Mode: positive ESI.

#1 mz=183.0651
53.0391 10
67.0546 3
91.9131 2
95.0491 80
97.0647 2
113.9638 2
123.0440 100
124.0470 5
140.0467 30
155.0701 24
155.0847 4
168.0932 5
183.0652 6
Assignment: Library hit: Syringaldehyde; C9H10O4; [M+H]+; COc1cc(C=O)cc(OC)c1O. Compound class: Phenols. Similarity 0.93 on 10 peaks. It comes off at 3.7 min.
Peaks:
m/z 53.0391 C4H5+
m/z 67.0546 C5H7+
m/z 95.0491 C6H7O+
m/z 123.0440 C7H7O2+
m/z 140.0467 C7H8O3+•
m/z 155.0701 C8H11O3+
m/z 183.0652 C9H11O4+ (precursor)

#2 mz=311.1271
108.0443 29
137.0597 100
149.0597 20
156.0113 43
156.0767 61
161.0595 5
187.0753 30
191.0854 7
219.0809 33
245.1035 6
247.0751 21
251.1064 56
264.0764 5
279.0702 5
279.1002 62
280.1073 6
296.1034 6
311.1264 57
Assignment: The ion is C19H19O4+. Confidence 0.99. It comes off at 3.8 min.
Peaks:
m/z 137.0597 C8H9O2+
m/z 149.0597 C9H9O2+
m/z 161.0595 C10H9O2+
m/z 187.0753 C12H11O2+
m/z 191.0854 C15H11+
m/z 219.0809 C16H11O+
m/z 247.0751 C17H11O2+
m/z 251.1064 C17H15O2+
m/z 311.1264 C19H19O4+ (precursor)

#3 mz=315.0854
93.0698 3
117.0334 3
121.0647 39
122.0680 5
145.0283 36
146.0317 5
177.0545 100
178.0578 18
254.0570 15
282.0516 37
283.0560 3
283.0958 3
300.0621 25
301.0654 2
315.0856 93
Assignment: C17H15O6+; most likely C17H14O6 as [M+H]+. No structure assigned. Confidence 0.95. It comes off at 3.7 min.
Peaks:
m/z 121.0647 C8H9O+
m/z 145.0283 C9H5O2+
m/z 177.0545 C10H9O3+
m/z 254.0570 C15H10O4+•
m/z 282.0516 C16H10O5+•
m/z 300.0621 C16H12O6+•
m/z 315.0856 C17H15O6+ (precursor)

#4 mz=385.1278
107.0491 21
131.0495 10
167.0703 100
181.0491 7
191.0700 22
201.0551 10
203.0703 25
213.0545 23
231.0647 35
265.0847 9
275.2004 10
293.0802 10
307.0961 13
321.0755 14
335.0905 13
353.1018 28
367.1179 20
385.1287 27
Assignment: The ion is C21H21O7+. Confidence 1.00. It comes off at 3.7 min.
Peaks:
m/z 107.0491 C7H7O+
m/z 131.0495 C9H7O+
m/z 167.0703 C9H11O3+
m/z 181.0491 C9H9O4+
m/z 191.0700 C11H11O3+
m/z 201.0551 C12H9O3+
m/z 203.0703 C12H11O3+
m/z 213.0545 C13H9O3+
m/z 231.0647 C13H11O4+
m/z 265.0847 C17H13O3+
m/z 293.0802 C18H13O4+
m/z 307.0961 C19H15O4+
m/z 321.0755 C19H13O5+
m/z 335.0905 C20H15O5+
m/z 353.1018 C20H17O6+
m/z 367.1179 C21H19O6+
m/z 385.1287 C21H21O7+ (precursor)

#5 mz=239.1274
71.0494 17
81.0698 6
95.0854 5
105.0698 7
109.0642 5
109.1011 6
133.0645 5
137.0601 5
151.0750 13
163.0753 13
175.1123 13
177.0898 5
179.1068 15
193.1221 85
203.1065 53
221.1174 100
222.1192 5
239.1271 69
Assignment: C13H19O4+; most likely C13H18O4 as [M+H]+. No structure assigned. Confidence 0.92. It comes off at 3.7 min.
Peaks:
m/z 71.0494 C4H7O+
m/z 81.0698 C6H9+
m/z 95.0854 C7H11+
m/z 105.0698 C8H9+
m/z 109.0642 C7H9O+
m/z 109.1011 C8H13+
m/z 133.0645 C9H9O+
m/z 137.0601 C8H9O2+
m/z 151.0750 C9H11O2+
m/z 163.0753 C10H11O2+
m/z 175.1123 C12H15O+
m/z 179.1068 C11H15O2+
m/z 193.1221 C12H17O2+
m/z 203.1065 C13H15O2+
m/z 221.1174 C13H17O3+
m/z 239.1271 C13H19O4+ (precursor)

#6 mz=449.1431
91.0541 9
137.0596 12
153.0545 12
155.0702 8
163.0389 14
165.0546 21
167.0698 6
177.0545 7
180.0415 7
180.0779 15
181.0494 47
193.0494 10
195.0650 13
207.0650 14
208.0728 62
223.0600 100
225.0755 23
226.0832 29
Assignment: C22H25O10+; most likely C22H24O10 as [M+H]+. No structure assigned. Class: Organooxygen compounds. Confidence 0.95. It comes off at 3.7 min.
Peaks:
m/z 91.0541 C7H7+
m/z 137.0596 C8H9O2+
m/z 153.0545 C8H9O3+
m/z 155.0702 C8H11O3+
m/z 163.0389 C9H7O3+
m/z 165.0546 C9H9O3+
m/z 167.0698 C9H11O3+
m/z 177.0545 C10H9O3+
m/z 180.0779 C10H12O3+•
m/z 181.0494 C9H9O4+
m/z 193.0494 C10H9O4+
m/z 195.0650 C10H11O4+
m/z 207.0650 C11H11O4+
m/z 208.0728 C11H12O4+•
m/z 223.0600 C11H11O5+
m/z 225.0755 C11H13O5+
m/z 226.0832 C11H14O5+•
Structure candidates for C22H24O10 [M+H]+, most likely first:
COc1cc(C(=O)C(CO)Oc2c(OC)cc(C=CC(=O)O)cc2OC)cc(OC)c1O (in silico), p=0.12
none of these, p=0.88

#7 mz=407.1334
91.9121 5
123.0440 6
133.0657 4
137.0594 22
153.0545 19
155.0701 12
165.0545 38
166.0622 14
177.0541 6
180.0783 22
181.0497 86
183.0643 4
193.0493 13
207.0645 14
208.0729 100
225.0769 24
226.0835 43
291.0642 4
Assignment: C20H23O9+; most likely C20H22O9 as [M+H]+. No structure assigned. Confidence 0.96. It comes off at 3.7 min.
Peaks:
m/z 123.0440 C7H7O2+
m/z 133.0657 C9H9O+
m/z 137.0594 C8H9O2+
m/z 153.0545 C8H9O3+
m/z 155.0701 C8H11O3+
m/z 165.0545 C9H9O3+
m/z 166.0622 C9H10O3+•
m/z 177.0541 C10H9O3+
m/z 180.0783 C10H12O3+•
m/z 181.0497 C9H9O4+
m/z 193.0493 C10H9O4+
m/z 207.0645 C11H11O4+
m/z 208.0729 C11H12O4+•
m/z 226.0835 C11H14O5+•
Structure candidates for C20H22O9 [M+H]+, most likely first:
COc1cc(C(=O)C(CO)Oc2c(OC)cc(C=O)cc2OC)cc(OC)c1O (in silico), p=0.13
none of these, p=0.87

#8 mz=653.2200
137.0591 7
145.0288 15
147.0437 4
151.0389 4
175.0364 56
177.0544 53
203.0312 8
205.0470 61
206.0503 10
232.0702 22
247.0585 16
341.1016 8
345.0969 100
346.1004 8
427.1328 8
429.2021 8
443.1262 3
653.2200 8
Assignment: No annotation. It comes off at 3.7 min.

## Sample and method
Source given for the study: C57BL/6N
Acquired on: Q Exactive
Preparation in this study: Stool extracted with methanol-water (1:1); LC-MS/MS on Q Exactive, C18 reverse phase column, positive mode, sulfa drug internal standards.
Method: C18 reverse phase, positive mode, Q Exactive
Time: necropsy
Latitude and longitude as deposited: 42.06 N, 87.67 W
Extract: methanol-water (1:1)
Material: rodent bedding
Study: ONR Primary - Stool
